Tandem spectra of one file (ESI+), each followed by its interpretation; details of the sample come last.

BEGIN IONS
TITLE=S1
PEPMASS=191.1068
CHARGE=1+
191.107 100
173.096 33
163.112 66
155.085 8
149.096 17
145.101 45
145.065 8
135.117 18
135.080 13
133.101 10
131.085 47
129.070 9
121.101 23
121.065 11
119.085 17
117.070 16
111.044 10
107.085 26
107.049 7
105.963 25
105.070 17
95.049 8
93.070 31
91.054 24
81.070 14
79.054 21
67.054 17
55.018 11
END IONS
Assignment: Composition C12H15O2+; not identified further. May be an in-source fragment. Confidence 1.00. Observed at 526 s.
Peaks: 191.107 = C12H15O2+ (precursor); 173.096 = C12H13O+ loss of H2O; 163.112 = C11H15O+ loss of CO; 155.085 = C12H11+ loss of 2 H2O; 149.096 = C10H13O+ loss of C2H2O; 145.101 = C11H13+ loss of CH2O2; 145.065 = C10H9O+ loss of C2H6O; 135.117 = C10H15+ loss of C2O2; 135.080 = C9H11O+ loss of C3H4O; 133.101 = C10H13+ loss of C2H2O2; 131.085 = C10H11+ loss of C2H4O2; 129.070 = C10H9+ loss of C2H6O2; 121.101 = C9H13+ loss of C3H2O2; 121.065 = C8H9O+ loss of C4H6O; 119.085 = C9H11+ loss of C3H4O2; 117.070 = C9H9+ loss of C3H6O2; 111.044 = C6H7O2+ loss of C6H8; 107.085 = C8H11+ loss of C4H4O2; 107.049 = C7H7O+ loss of C5H8O; 105.070 = C8H9+ loss of C4H6O2; 95.049 = C6H7O+ loss of C6H8O; 93.070 = C7H9+ loss of C5H6O2; 91.054 = C7H7+ loss of C5H8O2; 81.070 = C6H9+ loss of C6H6O2; 79.054 = C6H7+ loss of C6H8O2; 67.054 = C5H7+ loss of C7H8O2; 55.018 = C3H3O+ loss of C9H12O

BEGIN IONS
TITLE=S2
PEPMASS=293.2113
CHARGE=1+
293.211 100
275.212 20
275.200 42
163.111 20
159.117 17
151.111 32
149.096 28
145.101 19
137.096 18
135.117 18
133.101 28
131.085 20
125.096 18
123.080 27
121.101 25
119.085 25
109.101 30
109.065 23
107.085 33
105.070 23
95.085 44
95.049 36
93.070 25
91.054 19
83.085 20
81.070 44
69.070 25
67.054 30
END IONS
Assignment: Composition C18H29O3+; not identified further. Class: Fatty Acyls. Confidence 1.00. Observed at 532 s.
Peaks: 293.211 = C18H29O3+ (precursor); 275.200 = C18H27O2+ loss of H2O; 163.111 = C11H15O+ loss of C7H14O2; 159.117 = C12H15+ loss of C6H14O3; 151.111 = C10H15O+ loss of C8H14O2; 149.096 = C10H13O+ loss of C8H16O2; 145.101 = C11H13+ loss of C7H16O3; 137.096 = C9H13O+ loss of C9H16O2; 135.117 = C10H15+ loss of C8H14O3; 133.101 = C10H13+ loss of C8H16O3; 131.085 = C10H11+ loss of C8H18O3; 125.096 = C8H13O+ loss of C10H16O2; 123.080 = C8H11O+ loss of C10H18O2; 121.101 = C9H13+ loss of C9H16O3; 119.085 = C9H11+ loss of C9H18O3; 109.101 = C8H13+ loss of C10H16O3; 109.065 = C7H9O+ loss of C11H20O2; 107.085 = C8H11+ loss of C10H18O3; 105.070 = C8H9+ loss of C10H20O3; 95.085 = C7H11+ loss of C11H18O3; 95.049 = C6H7O+ loss of C12H22O2; 93.070 = C7H9+; 91.054 = C7H7+; 83.085 = C6H11+; 81.070 = C6H9+; 69.070 = C5H9+; 67.054 = C5H7+

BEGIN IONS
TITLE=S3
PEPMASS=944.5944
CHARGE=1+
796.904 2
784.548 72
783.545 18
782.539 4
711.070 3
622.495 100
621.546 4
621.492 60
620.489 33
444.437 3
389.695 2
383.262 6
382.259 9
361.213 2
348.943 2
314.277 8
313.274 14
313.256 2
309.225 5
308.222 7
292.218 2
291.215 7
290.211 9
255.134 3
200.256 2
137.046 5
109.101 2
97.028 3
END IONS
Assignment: Unassigned. Observed at 538 s.

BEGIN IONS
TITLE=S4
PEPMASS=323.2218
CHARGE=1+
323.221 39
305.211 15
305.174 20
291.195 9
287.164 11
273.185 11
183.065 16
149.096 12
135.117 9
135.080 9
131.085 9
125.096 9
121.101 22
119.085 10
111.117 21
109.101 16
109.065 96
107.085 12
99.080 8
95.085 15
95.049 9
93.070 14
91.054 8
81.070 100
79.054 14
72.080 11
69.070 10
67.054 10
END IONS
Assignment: Composition C19H31O4+; not identified further. Confidence 1.00. Observed at 517 s.
Peaks: 323.221 = C19H31O4+ (precursor); 305.211 = C19H29O3+ loss of H2O; 291.195 = C18H27O3+ loss of CH4O; 273.185 = C18H25O2+ loss of CH6O2; 183.065 = C9H11O4+ loss of C10H20; 149.096 = C10H13O+ loss of C9H18O3; 135.117 = C10H15+ loss of C9H16O4; 135.080 = C9H11O+ loss of C10H20O3; 131.085 = C10H11+ loss of C9H20O4; 125.096 = C8H13O+ loss of C11H18O3; 121.101 = C9H13+; 119.085 = C9H11+; 111.117 = C8H15+; 109.101 = C8H13+; 109.065 = C7H9O+; 107.085 = C8H11+; 99.080 = C6H11O+; 95.085 = C7H11+; 95.049 = C6H7O+; 93.070 = C7H9+; 91.054 = C7H7+; 81.070 = C6H9+; 79.054 = C6H7+; 69.070 = C5H9+; 67.054 = C5H7+

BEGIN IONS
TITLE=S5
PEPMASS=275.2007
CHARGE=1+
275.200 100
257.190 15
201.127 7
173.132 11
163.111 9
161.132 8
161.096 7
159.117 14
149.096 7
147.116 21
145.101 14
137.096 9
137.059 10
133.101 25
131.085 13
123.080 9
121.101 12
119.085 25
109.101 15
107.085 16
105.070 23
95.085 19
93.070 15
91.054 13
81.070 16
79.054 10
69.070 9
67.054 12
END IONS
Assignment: Composition C18H27O2+; not identified further. Class: Fatty Acyls. Confidence 1.00. Observed at 522 s.
Peaks: 275.200 = C18H27O2+ (precursor); 257.190 = C18H25O+ loss of H2O; 201.127 = C14H17O+ loss of C4H10O; 173.132 = C13H17+ loss of C5H10O2; 163.111 = C11H15O+ loss of C7H12O; 161.132 = C12H17+ loss of C6H10O2; 161.096 = C11H13O+ loss of C7H14O; 159.117 = C12H15+ loss of C6H12O2; 149.096 = C10H13O+ loss of C8H14O; 147.116 = C11H15+ loss of C7H12O2; 145.101 = C11H13+ loss of C7H14O2; 137.096 = C9H13O+ loss of C9H14O; 137.059 = C8H9O2+ loss of C10H18; 133.101 = C10H13+ loss of C8H14O2; 131.085 = C10H11+ loss of C8H16O2; 123.080 = C8H11O+ loss of C10H16O; 121.101 = C9H13+ loss of C9H14O2; 119.085 = C9H11+ loss of C9H16O2; 109.101 = C8H13+ loss of C10H14O2; 107.085 = C8H11+ loss of C10H16O2; 105.070 = C8H9+ loss of C10H18O2; 95.085 = C7H11+ loss of C11H16O2; 93.070 = C7H9+ loss of C11H18O2; 91.054 = C7H7+ loss of C11H20O2; 81.070 = C6H9+ loss of C12H18O2; 79.054 = C6H7+ loss of C12H20O2; 69.070 = C5H9+; 67.054 = C5H7+

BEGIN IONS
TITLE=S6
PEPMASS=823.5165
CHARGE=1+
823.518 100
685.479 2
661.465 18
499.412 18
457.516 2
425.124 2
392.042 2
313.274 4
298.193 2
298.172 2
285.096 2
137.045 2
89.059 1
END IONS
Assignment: Unassigned. Observed at 510 s.

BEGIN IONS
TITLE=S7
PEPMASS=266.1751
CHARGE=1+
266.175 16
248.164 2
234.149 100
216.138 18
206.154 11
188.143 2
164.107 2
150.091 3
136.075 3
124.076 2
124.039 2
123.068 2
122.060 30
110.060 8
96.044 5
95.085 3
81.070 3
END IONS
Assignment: Composition C15H24NO3+; not identified further. Confidence 1.00. Observed at 511 s.
Peaks: 266.175 = C15H24NO3+ (precursor); 234.149 = C14H20NO2+ loss of CH4O; 216.138 = C14H18NO+ loss of CH6O2; 206.154 = C13H20NO+ loss of C2H4O2; 122.060 = C7H8NO+ loss of C8H16O2; 110.060 = C6H8NO+ loss of C9H16O2; 96.044 = C5H6NO+ loss of C10H18O2

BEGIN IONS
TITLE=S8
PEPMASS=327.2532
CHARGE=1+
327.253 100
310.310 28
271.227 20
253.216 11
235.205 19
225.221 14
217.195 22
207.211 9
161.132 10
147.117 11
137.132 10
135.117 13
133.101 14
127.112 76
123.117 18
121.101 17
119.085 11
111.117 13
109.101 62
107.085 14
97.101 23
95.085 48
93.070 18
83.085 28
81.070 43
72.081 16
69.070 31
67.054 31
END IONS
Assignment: Composition C19H35O4+; not identified further. Confidence 1.00. Observed at 524 s.
Peaks: 327.253 = C19H35O4+ (precursor); 271.227 = C16H31O3+ loss of C3H4O; 253.216 = C16H29O2+ loss of C3H6O2; 235.205 = C16H27O+ loss of C3H8O3; 225.221 = C15H29O+ loss of C4H6O3; 217.195 = C16H25+ loss of C3H10O4; 207.211 = C15H27+ loss of C4H8O4; 161.132 = C12H17+ loss of C7H18O4; 147.117 = C11H15+ loss of C8H20O4; 137.132 = C10H17+ loss of C9H18O4; 135.117 = C10H15+ loss of C9H20O4; 133.101 = C10H13+ loss of C9H22O4; 127.112 = C8H15O+; 123.117 = C9H15+; 121.101 = C9H13+; 119.085 = C9H11+; 111.117 = C8H15+; 109.101 = C8H13+; 107.085 = C8H11+; 97.101 = C7H13+; 95.085 = C7H11+; 93.070 = C7H9+; 83.085 = C6H11+; 81.070 = C6H9+; 69.070 = C5H9+; 67.054 = C5H7+

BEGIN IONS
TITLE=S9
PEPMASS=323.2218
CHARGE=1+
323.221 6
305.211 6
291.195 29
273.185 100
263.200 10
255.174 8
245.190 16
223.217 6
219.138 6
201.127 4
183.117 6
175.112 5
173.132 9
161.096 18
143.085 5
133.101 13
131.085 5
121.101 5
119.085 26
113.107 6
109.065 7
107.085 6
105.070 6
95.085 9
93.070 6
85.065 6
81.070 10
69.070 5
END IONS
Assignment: Composition C19H31O4+; not identified further. Confidence 0.99. Observed at 523 s.
Peaks: 323.221 = C19H31O4+ (precursor); 305.211 = C19H29O3+ loss of H2O; 291.195 = C18H27O3+ loss of CH4O; 273.185 = C18H25O2+ loss of CH6O2; 263.200 = C17H27O2+ loss of C2H4O2; 255.174 = C18H23O+ loss of CH8O3; 245.190 = C17H25O+ loss of C2H6O3; 219.138 = C14H19O2+ loss of C5H12O2; 175.112 = C12H15O+ loss of C7H16O3; 173.132 = C13H17+ loss of C6H14O4; 161.096 = C11H13O+ loss of C8H18O3; 143.085 = C11H11+ loss of C8H20O4; 133.101 = C10H13+ loss of C9H18O4; 131.085 = C10H11+ loss of C9H20O4; 121.101 = C9H13+; 119.085 = C9H11+; 109.065 = C7H9O+; 107.085 = C8H11+; 105.070 = C8H9+; 95.085 = C7H11+; 93.070 = C7H9+; 85.065 = C5H9O+; 81.070 = C6H9+; 69.070 = C5H9+

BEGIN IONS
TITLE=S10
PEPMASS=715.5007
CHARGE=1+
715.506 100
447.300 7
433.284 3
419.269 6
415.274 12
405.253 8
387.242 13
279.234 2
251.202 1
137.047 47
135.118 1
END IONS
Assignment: Unknown. Observed at 531 s.

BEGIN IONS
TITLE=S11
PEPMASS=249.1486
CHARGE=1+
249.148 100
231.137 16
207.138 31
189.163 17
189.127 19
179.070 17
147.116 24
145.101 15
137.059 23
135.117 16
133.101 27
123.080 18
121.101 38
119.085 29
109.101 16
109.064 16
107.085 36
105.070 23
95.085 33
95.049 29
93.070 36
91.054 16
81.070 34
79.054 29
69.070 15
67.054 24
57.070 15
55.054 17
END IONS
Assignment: Composition C15H21O3+; not identified further. Confidence 1.00. Observed at 518 s.
Peaks: 249.148 = C15H21O3+ (precursor); 231.137 = C15H19O2+ loss of H2O; 207.138 = C13H19O2+ loss of C2H2O; 189.127 = C13H17O+ loss of C2H4O2; 179.070 = C10H11O3+ loss of C5H10; 147.116 = C11H15+ loss of C4H6O3; 145.101 = C11H13+ loss of C4H8O3; 137.059 = C8H9O2+ loss of C7H12O; 135.117 = C10H15+ loss of C5H6O3; 133.101 = C10H13+ loss of C5H8O3; 123.080 = C8H11O+ loss of C7H10O2; 121.101 = C9H13+ loss of C6H8O3; 119.085 = C9H11+ loss of C6H10O3; 109.101 = C8H13+ loss of C7H8O3; 109.064 = C7H9O+ loss of C8H12O2; 107.085 = C8H11+ loss of C7H10O3; 105.070 = C8H9+ loss of C7H12O3; 95.085 = C7H11+ loss of C8H10O3; 95.049 = C6H7O+ loss of C9H14O2; 93.070 = C7H9+ loss of C8H12O3; 91.054 = C7H7+ loss of C8H14O3; 81.070 = C6H9+ loss of C9H12O3; 79.054 = C6H7+ loss of C9H14O3; 69.070 = C5H9+ loss of C10H12O3; 67.054 = C5H7+ loss of C10H14O3; 57.070 = C4H9+ loss of C11H12O3; 55.054 = C4H7+ loss of C11H14O3

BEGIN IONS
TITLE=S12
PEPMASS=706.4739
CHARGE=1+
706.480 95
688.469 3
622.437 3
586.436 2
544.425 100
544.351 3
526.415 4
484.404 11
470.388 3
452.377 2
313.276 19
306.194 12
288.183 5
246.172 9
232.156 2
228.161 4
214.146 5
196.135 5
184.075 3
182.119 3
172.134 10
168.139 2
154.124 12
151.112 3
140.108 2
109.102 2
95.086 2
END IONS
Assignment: No confident match or formula. Observed at 531 s.

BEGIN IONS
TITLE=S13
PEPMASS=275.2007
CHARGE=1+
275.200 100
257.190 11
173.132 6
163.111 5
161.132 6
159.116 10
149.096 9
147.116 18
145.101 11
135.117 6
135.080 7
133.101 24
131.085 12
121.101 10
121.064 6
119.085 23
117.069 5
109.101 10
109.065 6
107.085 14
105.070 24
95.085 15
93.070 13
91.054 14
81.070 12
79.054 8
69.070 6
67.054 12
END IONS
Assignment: Composition C18H27O2+; not identified further. Class: Fatty Acyls. Confidence 1.00. Observed at 512 s.
Peaks: 275.200 = C18H27O2+ (precursor); 257.190 = C18H25O+ loss of H2O; 173.132 = C13H17+ loss of C5H10O2; 163.111 = C11H15O+ loss of C7H12O; 161.132 = C12H17+ loss of C6H10O2; 159.116 = C12H15+ loss of C6H12O2; 149.096 = C10H13O+ loss of C8H14O; 147.116 = C11H15+ loss of C7H12O2; 145.101 = C11H13+ loss of C7H14O2; 135.117 = C10H15+ loss of C8H12O2; 135.080 = C9H11O+ loss of C9H16O; 133.101 = C10H13+ loss of C8H14O2; 131.085 = C10H11+ loss of C8H16O2; 121.101 = C9H13+ loss of C9H14O2; 121.064 = C8H9O+ loss of C10H18O; 119.085 = C9H11+ loss of C9H16O2; 117.069 = C9H9+ loss of C9H18O2; 109.101 = C8H13+ loss of C10H14O2; 109.065 = C7H9O+ loss of C11H18O; 107.085 = C8H11+ loss of C10H16O2; 105.070 = C8H9+ loss of C10H18O2; 95.085 = C7H11+ loss of C11H16O2; 93.070 = C7H9+ loss of C11H18O2; 91.054 = C7H7+ loss of C11H20O2; 81.070 = C6H9+ loss of C12H18O2; 79.054 = C6H7+ loss of C12H20O2; 69.070 = C5H9+; 67.054 = C5H7+

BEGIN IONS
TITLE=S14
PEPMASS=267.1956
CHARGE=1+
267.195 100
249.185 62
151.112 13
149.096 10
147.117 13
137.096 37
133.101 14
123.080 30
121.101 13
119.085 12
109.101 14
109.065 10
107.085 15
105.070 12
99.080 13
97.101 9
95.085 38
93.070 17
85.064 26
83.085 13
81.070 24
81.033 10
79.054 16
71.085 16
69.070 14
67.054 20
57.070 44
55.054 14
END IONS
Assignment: Ion C16H27O3+, likely [M+H]+ of C16H26O3; structure open. Confidence 0.80. Observed at 529 s.
Peaks: 267.195 = C16H27O3+ (precursor); 249.185 = C16H25O2+ loss of H2O; 151.112 = C10H15O+ loss of C6H12O2; 149.096 = C10H13O+ loss of C6H14O2; 147.117 = C11H15+ loss of C5H12O3; 137.096 = C9H13O+ loss of C7H14O2; 133.101 = C10H13+ loss of C6H14O3; 123.080 = C8H11O+ loss of C8H16O2; 121.101 = C9H13+ loss of C7H14O3; 119.085 = C9H11+ loss of C7H16O3; 109.101 = C8H13+ loss of C8H14O3; 109.065 = C7H9O+ loss of C9H18O2; 107.085 = C8H11+ loss of C8H16O3; 105.070 = C8H9+ loss of C8H18O3; 99.080 = C6H11O+ loss of C10H16O2; 97.101 = C7H13+ loss of C9H14O3; 95.085 = C7H11+ loss of C9H16O3; 93.070 = C7H9+ loss of C9H18O3; 85.064 = C5H9O+ loss of C11H18O2; 83.085 = C6H11+ loss of C10H16O3; 81.070 = C6H9+ loss of C10H18O3; 81.033 = C5H5O+ loss of C11H22O2; 79.054 = C6H7+ loss of C10H20O3; 71.085 = C5H11+ loss of C11H16O3; 69.070 = C5H9+ loss of C11H18O3; 67.054 = C5H7+; 57.070 = C4H9+; 55.054 = C4H7+
Candidates for C16H26O3 [M+H]+, with the chance of each: 9-(5-propylfuran-2-yl)nonanoic acid, CCCc1ccc(CCCCCCCCC(=O)O)o1: 0.16; 5-Butyl-2-furanoctanoic acid, CCCCc1ccc(CCCCCCCC(=O)O)o1: 0.13; something else: 0.71

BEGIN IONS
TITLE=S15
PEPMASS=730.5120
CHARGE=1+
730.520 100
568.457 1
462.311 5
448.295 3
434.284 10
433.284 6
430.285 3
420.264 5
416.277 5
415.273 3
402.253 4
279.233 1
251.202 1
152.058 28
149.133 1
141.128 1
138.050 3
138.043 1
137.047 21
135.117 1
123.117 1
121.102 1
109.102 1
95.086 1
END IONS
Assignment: Unassigned. Observed at 534 s.

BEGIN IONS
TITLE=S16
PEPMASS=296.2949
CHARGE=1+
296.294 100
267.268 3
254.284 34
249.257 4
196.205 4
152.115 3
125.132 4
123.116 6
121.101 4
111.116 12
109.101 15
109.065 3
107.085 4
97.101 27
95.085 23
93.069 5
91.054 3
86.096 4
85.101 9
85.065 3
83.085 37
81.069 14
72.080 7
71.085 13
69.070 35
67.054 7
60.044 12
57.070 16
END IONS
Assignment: Composition C19H38NO+; not identified further. Confidence 0.98. Observed at 536 s.
Peaks: 296.294 = C19H38NO+ (precursor); 267.268 = C18H35O+ loss of CH3N; 254.284 = C17H36N+ loss of C2H2O; 249.257 = C18H33+ loss of CH5NO; 196.205 = C13H26N+ loss of C6H12O; 125.132 = C9H17+ loss of C10H21NO; 123.116 = C9H15+ loss of C10H23NO; 121.101 = C9H13+ loss of C10H25NO; 111.116 = C8H15+ loss of C11H23NO; 109.101 = C8H13+ loss of C11H25NO; 109.065 = C7H9O+ loss of C12H29N; 107.085 = C8H11+ loss of C11H27NO; 97.101 = C7H13+ loss of C12H25NO; 95.085 = C7H11+; 93.069 = C7H9+; 91.054 = C7H7+; 86.096 = C5H12N+; 85.101 = C6H13+; 85.065 = C5H9O+; 83.085 = C6H11+; 81.069 = C6H9+; 72.080 = C4H10N+; 71.085 = C5H11+; 69.070 = C5H9+; 67.054 = C5H7+; 60.044 = C2H6NO+; 57.070 = C4H9+

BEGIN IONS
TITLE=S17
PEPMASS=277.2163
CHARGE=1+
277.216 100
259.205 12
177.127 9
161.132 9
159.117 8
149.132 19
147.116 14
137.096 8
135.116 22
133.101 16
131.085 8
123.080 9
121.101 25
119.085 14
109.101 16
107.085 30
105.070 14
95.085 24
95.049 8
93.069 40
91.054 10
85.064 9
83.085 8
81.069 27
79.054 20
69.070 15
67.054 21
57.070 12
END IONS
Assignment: Composition C18H29O2+; not identified further. Confidence 1.00. Observed at 532 s.
Peaks: 277.216 = C18H29O2+ (precursor); 259.205 = C18H27O+ loss of H2O; 177.127 = C12H17O+ loss of C6H12O; 161.132 = C12H17+ loss of C6H12O2; 159.117 = C12H15+ loss of C6H14O2; 149.132 = C11H17+ loss of C7H12O2; 147.116 = C11H15+ loss of C7H14O2; 137.096 = C9H13O+ loss of C9H16O; 135.116 = C10H15+ loss of C8H14O2; 133.101 = C10H13+ loss of C8H16O2; 131.085 = C10H11+ loss of C8H18O2; 123.080 = C8H11O+ loss of C10H18O; 121.101 = C9H13+ loss of C9H16O2; 119.085 = C9H11+ loss of C9H18O2; 109.101 = C8H13+ loss of C10H16O2; 107.085 = C8H11+ loss of C10H18O2; 105.070 = C8H9+ loss of C10H20O2; 95.085 = C7H11+ loss of C11H18O2; 95.049 = C6H7O+ loss of C12H22O; 93.069 = C7H9+ loss of C11H20O2; 91.054 = C7H7+ loss of C11H22O2; 85.064 = C5H9O+ loss of C13H20O; 83.085 = C6H11+ loss of C12H18O2; 81.069 = C6H9+ loss of C12H20O2; 79.054 = C6H7+ loss of C12H22O2; 69.070 = C5H9+; 67.054 = C5H7+; 57.070 = C4H9+

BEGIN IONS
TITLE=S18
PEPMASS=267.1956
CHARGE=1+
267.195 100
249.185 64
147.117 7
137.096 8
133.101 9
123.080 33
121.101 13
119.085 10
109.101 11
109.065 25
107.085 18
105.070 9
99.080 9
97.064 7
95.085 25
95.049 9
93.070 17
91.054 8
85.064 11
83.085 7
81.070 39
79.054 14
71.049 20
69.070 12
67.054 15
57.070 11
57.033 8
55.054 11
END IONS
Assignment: Ion C16H27O3+, likely [M+H]+ of C16H26O3; structure open. Confidence 0.84. Observed at 522 s.
Peaks: 267.195 = C16H27O3+ (precursor); 249.185 = C16H25O2+ loss of H2O; 147.117 = C11H15+ loss of C5H12O3; 137.096 = C9H13O+ loss of C7H14O2; 133.101 = C10H13+ loss of C6H14O3; 123.080 = C8H11O+ loss of C8H16O2; 121.101 = C9H13+ loss of C7H14O3; 119.085 = C9H11+ loss of C7H16O3; 109.101 = C8H13+ loss of C8H14O3; 109.065 = C7H9O+ loss of C9H18O2; 107.085 = C8H11+ loss of C8H16O3; 105.070 = C8H9+ loss of C8H18O3; 99.080 = C6H11O+ loss of C10H16O2; 97.064 = C6H9O+ loss of C10H18O2; 95.085 = C7H11+ loss of C9H16O3; 95.049 = C6H7O+ loss of C10H20O2; 93.070 = C7H9+ loss of C9H18O3; 91.054 = C7H7+ loss of C9H20O3; 85.064 = C5H9O+ loss of C11H18O2; 83.085 = C6H11+ loss of C10H16O3; 81.070 = C6H9+ loss of C10H18O3; 79.054 = C6H7+ loss of C10H20O3; 71.049 = C4H7O+ loss of C12H20O2; 69.070 = C5H9+ loss of C11H18O3; 67.054 = C5H7+; 57.070 = C4H9+; 57.033 = C3H5O+; 55.054 = C4H7+

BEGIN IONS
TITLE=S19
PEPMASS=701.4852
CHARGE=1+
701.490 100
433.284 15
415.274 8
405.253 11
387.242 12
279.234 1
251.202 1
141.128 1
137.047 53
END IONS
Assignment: No annotation. Observed at 518 s.

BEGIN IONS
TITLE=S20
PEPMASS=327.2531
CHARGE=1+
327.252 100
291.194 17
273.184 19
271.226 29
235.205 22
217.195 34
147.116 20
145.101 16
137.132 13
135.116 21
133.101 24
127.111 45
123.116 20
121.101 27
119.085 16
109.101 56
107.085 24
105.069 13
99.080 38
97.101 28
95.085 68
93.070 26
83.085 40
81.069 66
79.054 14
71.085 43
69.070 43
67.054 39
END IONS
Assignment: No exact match. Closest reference: MG 18:3 ([M+H]+ 353.2686), shifted by -26.0157 (-C2H2). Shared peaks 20, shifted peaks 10. So [M+H]+ of C19H34O4. The formula is firmer than the structure. Observed at 517 s.
Peaks: 327.252 = C19H35O4+ (precursor); 235.205 = C16H27O+ loss of C3H8O3; 217.195 = C16H25+ loss of C3H10O4; 147.116 = C11H15+ loss of C8H20O4; 145.101 = C11H13+ loss of C8H22O4; 137.132 = C10H17+ loss of C9H18O4; 135.116 = C10H15+ loss of C9H20O4; 133.101 = C10H13+ loss of C9H22O4; 123.116 = C9H15+; 121.101 = C9H13+; 119.085 = C9H11+; 109.101 = C8H13+; 107.085 = C8H11+; 105.069 = C8H9+; 99.080 = C6H11O+; 97.101 = C7H13+; 95.085 = C7H11+; 93.070 = C7H9+; 83.085 = C6H11+; 81.069 = C6H9+; 79.054 = C6H7+; 71.085 = C5H11+; 69.070 = C5H9+; 67.054 = C5H7+

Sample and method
Instrument: Orbitrap Fusion Lumos
Sample: material: algal extract; method: positive mode, MS2, Orbitrap Fusion Lumos
Dataset: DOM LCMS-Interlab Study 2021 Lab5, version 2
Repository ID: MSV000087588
